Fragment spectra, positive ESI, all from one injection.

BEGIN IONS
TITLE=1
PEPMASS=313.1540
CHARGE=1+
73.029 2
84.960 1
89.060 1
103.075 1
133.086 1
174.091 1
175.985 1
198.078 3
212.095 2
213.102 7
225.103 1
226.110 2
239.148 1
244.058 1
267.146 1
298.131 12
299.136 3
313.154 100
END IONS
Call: Ion formula probably C18H21N2O3+. Confidence 0.83. Retention time: 11.2 min.
Fragment ions: 73.029 = C3H5O2+; 103.075 = C5H11O2+; 174.091 = C11H12NO+; 198.078 = C12H10N2O+•; 212.095 = C13H12N2O+•; 213.102 = C13H13N2O+; 225.103 = C14H13N2O+ (loss of C4H8O2); 226.110 = C14H14N2O+•; 298.131 = C17H18N2O3+•; 313.154 = C18H21N2O3+ precursor

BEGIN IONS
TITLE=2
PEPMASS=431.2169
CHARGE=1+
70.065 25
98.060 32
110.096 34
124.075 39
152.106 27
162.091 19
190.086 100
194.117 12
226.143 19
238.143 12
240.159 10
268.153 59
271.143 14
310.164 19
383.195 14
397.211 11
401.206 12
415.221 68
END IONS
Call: Likely formula C23H30N2O6 ([M+H]+, ion C23H31N2O6+). Confidence 0.96. Retention time: 11.2 min.
Fragment ions: 70.065 = C4H8N+; 98.060 = C5H8NO+; 110.096 = C7H12N+; 124.075 = C7H10NO+; 152.106 = C9H14NO+; 162.091 = C10H12NO+; 190.086 = C11H12NO2+; 194.117 = C11H16NO2+; 226.143 = C12H20NO3+; 238.143 = C13H20NO3+; 240.159 = C13H22NO3+; 268.153 = C14H22NO4+; 271.143 = C16H19N2O2+; 310.164 = C16H24NO5+; 383.195 = C22H27N2O4+ (loss of CH4O2); 401.206 = C22H29N2O5+ (loss of CH2O)

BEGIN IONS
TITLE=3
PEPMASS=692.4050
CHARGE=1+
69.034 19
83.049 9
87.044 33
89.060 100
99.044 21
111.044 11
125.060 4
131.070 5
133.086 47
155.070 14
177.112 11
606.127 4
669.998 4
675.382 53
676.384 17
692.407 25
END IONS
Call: Likely formula C30H58O16 ([M+NH4]+, ion C30H62NO16+). Confidence 0.94. Retention time: 11.2 min.
Fragment ions: 69.034 = C4H5O+; 83.049 = C5H7O+; 87.044 = C4H7O2+; 89.060 = C4H9O2+; 99.044 = C5H7O2+; 111.044 = C6H7O2+; 125.060 = C7H9O2+; 131.070 = C6H11O3+; 133.086 = C6H13O3+; 155.070 = C8H11O3+; 177.112 = C8H17O4+; 675.382 = C30H59O16+ (loss of NH3); 692.407 = C30H62NO16+ precursor

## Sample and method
Species: Mitragyna speciosa
Instrument: Q Exactive Plus
Method: positive mode, Q Exactive Plus
Material: leaf
Strain: red vein
Study: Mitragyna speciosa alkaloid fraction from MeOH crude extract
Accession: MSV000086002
